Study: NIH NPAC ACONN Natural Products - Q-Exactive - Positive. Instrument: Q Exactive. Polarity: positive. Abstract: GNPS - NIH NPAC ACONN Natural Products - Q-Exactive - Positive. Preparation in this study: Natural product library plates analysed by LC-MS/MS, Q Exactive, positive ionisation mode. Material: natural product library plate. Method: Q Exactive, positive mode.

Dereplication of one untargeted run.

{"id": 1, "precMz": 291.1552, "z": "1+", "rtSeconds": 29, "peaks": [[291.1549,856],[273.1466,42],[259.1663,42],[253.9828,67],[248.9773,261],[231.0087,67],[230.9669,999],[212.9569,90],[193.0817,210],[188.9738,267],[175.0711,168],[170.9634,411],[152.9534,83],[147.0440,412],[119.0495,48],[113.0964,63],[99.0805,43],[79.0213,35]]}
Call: No annotation.

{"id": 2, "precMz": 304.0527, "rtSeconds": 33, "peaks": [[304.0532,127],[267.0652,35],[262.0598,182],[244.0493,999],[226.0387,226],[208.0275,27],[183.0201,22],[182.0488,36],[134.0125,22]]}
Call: Unknown.

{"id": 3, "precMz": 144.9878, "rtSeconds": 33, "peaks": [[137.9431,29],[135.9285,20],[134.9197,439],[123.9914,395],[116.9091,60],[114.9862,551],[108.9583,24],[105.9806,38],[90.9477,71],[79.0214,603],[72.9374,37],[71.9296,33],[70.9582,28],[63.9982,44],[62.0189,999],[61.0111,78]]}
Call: Unassigned.

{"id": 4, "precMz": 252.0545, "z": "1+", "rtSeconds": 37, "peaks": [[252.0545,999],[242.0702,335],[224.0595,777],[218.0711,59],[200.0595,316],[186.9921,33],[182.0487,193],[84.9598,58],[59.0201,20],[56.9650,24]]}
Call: No confident match or formula.

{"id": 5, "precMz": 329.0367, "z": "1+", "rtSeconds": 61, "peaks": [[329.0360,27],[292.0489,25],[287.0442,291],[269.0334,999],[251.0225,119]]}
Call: Unassigned.

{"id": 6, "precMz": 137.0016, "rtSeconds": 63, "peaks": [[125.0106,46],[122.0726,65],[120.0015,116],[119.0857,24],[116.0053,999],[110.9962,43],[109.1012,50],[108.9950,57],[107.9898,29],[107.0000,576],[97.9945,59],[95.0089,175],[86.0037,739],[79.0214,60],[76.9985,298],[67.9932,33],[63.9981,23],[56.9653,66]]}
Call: No confident match or formula.

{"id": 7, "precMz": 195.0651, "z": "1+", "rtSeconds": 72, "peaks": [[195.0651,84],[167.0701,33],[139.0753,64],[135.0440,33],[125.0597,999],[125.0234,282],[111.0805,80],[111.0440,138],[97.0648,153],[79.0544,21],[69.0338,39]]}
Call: The ion is C10H11O4+. Class: Pyrans.
Fragment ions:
  195.0651 = C10H11O4+ (precursor)
  139.0753 = C8H11O2+ (loss of C2O2)
  125.0597 = C7H9O2+ (loss of C3H2O2)
  125.0234 = C6H5O3+ (loss of C4H6O)
  111.0805 = C7H11O+ (loss of C3O3)
  111.0440 = C6H7O2+ (loss of C4H4O2)
  97.0648 = C6H9O+ (loss of C4H2O3)

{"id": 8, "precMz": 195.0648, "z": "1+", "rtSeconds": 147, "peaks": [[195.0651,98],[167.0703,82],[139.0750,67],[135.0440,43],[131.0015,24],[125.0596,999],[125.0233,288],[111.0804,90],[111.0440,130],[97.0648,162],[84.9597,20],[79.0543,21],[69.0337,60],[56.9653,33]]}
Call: The ion is C10H11O4+. May be an in-source fragment.
Fragment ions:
  195.0651 = C10H11O4+ (precursor)
  167.0703 = C9H11O3+ (loss of CO)
  139.0750 = C8H11O2+ (loss of C2O2)
  135.0440 = C8H7O2+ (loss of C2H4O2)
  125.0596 = C7H9O2+ (loss of C3H2O2)
  125.0233 = C6H5O3+ (loss of C4H6O)
  111.0804 = C7H11O+ (loss of C3O3)
  111.0440 = C6H7O2+ (loss of C4H4O2)
  97.0648 = C6H9O+ (loss of C4H2O3)
  69.0337 = C4H5O+

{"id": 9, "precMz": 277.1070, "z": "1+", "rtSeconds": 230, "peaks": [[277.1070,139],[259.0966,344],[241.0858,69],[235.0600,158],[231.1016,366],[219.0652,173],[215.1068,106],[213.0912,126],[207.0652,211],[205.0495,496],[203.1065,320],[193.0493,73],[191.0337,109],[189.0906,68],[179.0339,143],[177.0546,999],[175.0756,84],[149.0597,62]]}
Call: The ion is C15H17O5+. Class: Isocoumarins and derivatives.
Fragment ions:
  277.1070 = C15H17O5+ (precursor)
  259.0966 = C15H15O4+ (loss of H2O)
  241.0858 = C15H13O3+ (loss of 2 H2O)
  235.0600 = C12H11O5+ (loss of C3H6)
  231.1016 = C14H15O3+ (loss of CH2O2)
  219.0652 = C12H11O4+ (loss of C3H6O)
  215.1068 = C14H15O2+ (loss of CH2O3)
  213.0912 = C14H13O2+ (loss of CH2O2 + H2O)
  207.0652 = C11H11O4+ (loss of C4H6O)
  205.0495 = C11H9O4+ (loss of C4H8O)
  203.1065 = C13H15O2+ (loss of C2H2O3)
  193.0493 = C10H9O4+ (loss of C5H8O)
  191.0337 = C10H7O4+ (loss of C5H10O)
  189.0906 = C12H13O2+ (loss of C3H4O3)
  179.0339 = C9H7O4+ (loss of C6H10O)
  177.0546 = C10H9O3+
  175.0756 = C11H11O2+
  149.0597 = C9H9O2+

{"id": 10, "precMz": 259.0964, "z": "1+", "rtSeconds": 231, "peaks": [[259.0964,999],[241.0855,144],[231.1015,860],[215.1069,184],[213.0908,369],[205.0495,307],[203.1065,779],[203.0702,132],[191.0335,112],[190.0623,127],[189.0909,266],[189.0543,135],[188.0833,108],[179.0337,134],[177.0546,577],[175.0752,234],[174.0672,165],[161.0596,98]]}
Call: The ion is C15H15O4+. May be an in-source fragment of 9.
Fragment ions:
  259.0964 = C15H15O4+ (precursor)
  241.0855 = C15H13O3+ (loss of H2O)
  231.1015 = C14H15O3+ (loss of CO)
  215.1069 = C14H15O2+ (loss of CO2)
  213.0908 = C14H13O2+ (loss of CH2O2)
  205.0495 = C11H9O4+ (loss of C4H6)
  203.1065 = C13H15O2+ (loss of C2O2)
  203.0702 = C12H11O3+ (loss of C3H4O)
  191.0335 = C10H7O4+ (loss of C5H8)
  190.0623 = C11H10O3+•
  189.0909 = C12H13O2+ (loss of C3H2O2)
  189.0543 = C11H9O3+ (loss of C4H6O)
  188.0833 = C12H12O2+•
  179.0337 = C9H7O4+ (loss of C6H8)
  177.0546 = C10H9O3+ (loss of C5H6O)
  175.0752 = C11H11O2+ (loss of C4H4O2)
  174.0672 = C11H10O2+•
  161.0596 = C10H9O2+ (loss of C5H6O2)

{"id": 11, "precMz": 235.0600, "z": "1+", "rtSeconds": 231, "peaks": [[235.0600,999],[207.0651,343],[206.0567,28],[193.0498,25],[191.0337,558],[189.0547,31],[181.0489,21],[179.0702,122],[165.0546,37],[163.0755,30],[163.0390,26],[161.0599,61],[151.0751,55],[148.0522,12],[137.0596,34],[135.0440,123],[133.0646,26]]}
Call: The ion is C12H11O5+. Class: Isocoumarins and derivatives. Co-elutes with 9, which gives this ion as a fragment: possibly formed in the source.
Fragment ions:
  235.0600 = C12H11O5+ (precursor)
  207.0651 = C11H11O4+ (loss of CO)
  193.0498 = C10H9O4+ (loss of C2H2O)
  191.0337 = C10H7O4+ (loss of C2H4O)
  189.0547 = C11H9O3+ (loss of CH2O2)
  179.0702 = C10H11O3+ (loss of C2O2)
  165.0546 = C9H9O3+ (loss of C3H2O2)
  163.0755 = C10H11O2+ (loss of C2O3)
  163.0390 = C9H7O3+ (loss of C3H4O2)
  161.0599 = C10H9O2+ (loss of C2H2O3)
  151.0751 = C9H11O2+ (loss of C3O3)
  137.0596 = C8H9O2+ (loss of C4H2O3)
  135.0440 = C8H7O2+
  133.0646 = C9H9O+

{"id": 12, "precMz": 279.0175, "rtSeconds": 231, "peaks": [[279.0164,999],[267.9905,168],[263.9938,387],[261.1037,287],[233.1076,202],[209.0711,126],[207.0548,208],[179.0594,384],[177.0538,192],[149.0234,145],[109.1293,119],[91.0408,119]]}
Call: Unassigned.
